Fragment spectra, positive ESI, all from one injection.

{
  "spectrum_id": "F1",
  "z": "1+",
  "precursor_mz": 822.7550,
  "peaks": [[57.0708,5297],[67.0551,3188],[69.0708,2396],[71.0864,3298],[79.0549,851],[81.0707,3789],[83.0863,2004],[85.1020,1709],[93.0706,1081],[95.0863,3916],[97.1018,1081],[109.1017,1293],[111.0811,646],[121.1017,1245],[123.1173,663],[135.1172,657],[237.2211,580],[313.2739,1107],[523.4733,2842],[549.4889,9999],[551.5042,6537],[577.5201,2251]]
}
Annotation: Fragments: 95.0863 C7H11+, 81.0707 C6H9+, 57.0708 C4H9+. Lipid: TG 48:1 (C51H96O6, [M+NH4]+). RT = 10.6 min Energy setting: 40.

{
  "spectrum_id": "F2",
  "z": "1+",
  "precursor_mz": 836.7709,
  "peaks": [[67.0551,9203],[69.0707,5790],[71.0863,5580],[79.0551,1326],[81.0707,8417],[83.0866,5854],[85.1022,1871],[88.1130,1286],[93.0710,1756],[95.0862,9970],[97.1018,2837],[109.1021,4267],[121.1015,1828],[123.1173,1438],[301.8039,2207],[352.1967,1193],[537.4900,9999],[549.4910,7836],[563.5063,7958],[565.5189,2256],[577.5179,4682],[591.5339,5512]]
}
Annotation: The ion is C52H102NO6+. RT = 10.6 min Energy setting: 40.

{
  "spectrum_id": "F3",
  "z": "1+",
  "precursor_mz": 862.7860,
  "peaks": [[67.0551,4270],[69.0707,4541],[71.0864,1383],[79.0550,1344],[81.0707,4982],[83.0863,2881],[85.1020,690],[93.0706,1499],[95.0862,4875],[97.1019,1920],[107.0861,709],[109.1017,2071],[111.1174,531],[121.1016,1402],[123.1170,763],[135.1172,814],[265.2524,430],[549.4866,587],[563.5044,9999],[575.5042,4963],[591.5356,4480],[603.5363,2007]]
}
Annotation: Main product ions: 95.0862 C7H11+, 81.0707 C6H9+. triacylglycerol; TG 51:2; C54H100O6; [M+NH4]+. RT = 10.6 min Energy setting: 40.

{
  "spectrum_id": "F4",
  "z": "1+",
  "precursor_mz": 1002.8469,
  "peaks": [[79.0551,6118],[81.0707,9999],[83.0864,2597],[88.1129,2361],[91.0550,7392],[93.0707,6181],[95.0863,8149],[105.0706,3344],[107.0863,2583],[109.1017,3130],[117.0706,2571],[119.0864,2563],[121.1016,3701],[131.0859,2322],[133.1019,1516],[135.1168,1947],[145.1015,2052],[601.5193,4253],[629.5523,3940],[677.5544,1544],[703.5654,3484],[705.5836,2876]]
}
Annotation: The ion is C65H112NO6+. RT = 10.6 min Energy setting: 40.

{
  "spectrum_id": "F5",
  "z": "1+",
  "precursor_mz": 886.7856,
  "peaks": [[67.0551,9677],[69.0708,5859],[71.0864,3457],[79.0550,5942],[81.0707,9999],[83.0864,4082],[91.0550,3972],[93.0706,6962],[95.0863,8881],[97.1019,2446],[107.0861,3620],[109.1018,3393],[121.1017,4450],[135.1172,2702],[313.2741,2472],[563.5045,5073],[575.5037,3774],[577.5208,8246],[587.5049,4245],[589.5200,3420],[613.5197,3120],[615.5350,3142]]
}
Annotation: Level 3: TG 53:4 | C56H100O6 | [M+NH4]+. RT = 10.6 min Energy setting: 40.

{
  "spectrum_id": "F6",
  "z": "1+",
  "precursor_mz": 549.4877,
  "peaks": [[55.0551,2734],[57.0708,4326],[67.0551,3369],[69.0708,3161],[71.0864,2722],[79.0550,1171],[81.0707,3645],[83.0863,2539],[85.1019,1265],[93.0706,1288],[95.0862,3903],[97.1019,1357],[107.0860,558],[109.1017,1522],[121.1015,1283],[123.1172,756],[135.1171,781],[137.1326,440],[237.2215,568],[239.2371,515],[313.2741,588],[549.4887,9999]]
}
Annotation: Fragments: 95.0862 C7H11+, 57.0708 C4H9+. Ion C35H65O4+, likely [M+H-H2O]+ of C35H66O5; structure open. Class: Glycerolipids. RT = 10.6 min Energy setting: 40.

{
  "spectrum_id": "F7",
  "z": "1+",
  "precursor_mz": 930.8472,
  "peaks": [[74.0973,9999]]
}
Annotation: The ion is C59H112NO6+. RT = 10.6 min Energy setting: 40.

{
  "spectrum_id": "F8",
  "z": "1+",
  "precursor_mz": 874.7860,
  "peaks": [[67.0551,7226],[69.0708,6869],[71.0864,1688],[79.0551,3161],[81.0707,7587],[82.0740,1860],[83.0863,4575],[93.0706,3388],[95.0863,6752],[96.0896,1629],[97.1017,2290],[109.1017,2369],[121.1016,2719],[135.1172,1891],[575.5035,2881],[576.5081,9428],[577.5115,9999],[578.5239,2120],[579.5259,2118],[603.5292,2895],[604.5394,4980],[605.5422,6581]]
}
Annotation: The ion is C55H104NO6+. RT = 10.6 min Energy setting: 40.

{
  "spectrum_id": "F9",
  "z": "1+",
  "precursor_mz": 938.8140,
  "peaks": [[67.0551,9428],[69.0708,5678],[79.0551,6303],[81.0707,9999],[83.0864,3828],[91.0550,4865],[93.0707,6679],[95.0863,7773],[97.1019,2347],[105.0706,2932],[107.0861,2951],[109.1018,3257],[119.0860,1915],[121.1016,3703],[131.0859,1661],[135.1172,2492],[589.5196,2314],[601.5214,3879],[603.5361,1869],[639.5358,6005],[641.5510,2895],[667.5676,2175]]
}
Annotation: Level 3: TG 57:6 | C60H104O6 | [M+NH4]+. RT = 10.6 min Energy setting: 40.

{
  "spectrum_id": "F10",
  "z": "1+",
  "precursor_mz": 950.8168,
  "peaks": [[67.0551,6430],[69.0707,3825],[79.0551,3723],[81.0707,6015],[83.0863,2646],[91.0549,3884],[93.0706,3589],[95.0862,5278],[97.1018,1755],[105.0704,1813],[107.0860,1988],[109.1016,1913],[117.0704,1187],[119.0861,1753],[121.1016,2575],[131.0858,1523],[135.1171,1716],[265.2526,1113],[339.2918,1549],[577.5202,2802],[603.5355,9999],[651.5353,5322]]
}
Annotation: Fragment formulas: 95.0862 C7H11+, 91.0549 C7H7+, 81.0707 C6H9+, 67.0551 C5H7+. [M+NH4]+ of TG 58:7, C61H104O6 (rule-based lipid annotation). RT = 10.6 min Energy setting: 40.

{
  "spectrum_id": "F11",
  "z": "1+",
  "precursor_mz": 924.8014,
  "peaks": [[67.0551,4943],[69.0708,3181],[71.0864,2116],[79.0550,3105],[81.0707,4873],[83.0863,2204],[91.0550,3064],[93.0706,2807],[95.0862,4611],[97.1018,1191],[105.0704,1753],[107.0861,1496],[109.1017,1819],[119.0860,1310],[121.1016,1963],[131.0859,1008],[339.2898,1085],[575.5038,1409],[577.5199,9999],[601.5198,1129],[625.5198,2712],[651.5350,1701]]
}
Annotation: [M+NH4]+ of TG 56:6, C59H102O6 (rule-based lipid annotation). RT = 10.6 min Energy setting: 40.

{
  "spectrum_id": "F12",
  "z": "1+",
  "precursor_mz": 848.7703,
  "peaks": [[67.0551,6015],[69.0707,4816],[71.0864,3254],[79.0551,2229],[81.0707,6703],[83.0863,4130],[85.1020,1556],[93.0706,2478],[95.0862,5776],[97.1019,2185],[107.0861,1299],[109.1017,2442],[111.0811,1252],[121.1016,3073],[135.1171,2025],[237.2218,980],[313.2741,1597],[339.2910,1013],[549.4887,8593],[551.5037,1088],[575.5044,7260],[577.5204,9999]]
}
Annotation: Assigned ions: 95.0862 C7H11+, 81.0707 C6H9+, 67.0551 C5H7+. [M+NH4]+ of TG 50:2, C53H98O6 (rule-based lipid annotation). RT = 10.6 min Energy setting: 40.

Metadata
Source: Homo sapiens
Acquired on: Thermo Q Exactive HF hybrid Orbitrap
Treatment: mock infection (DMEM only)
Material: A549 cells
Strain: A549
Time: 4 days
Dataset: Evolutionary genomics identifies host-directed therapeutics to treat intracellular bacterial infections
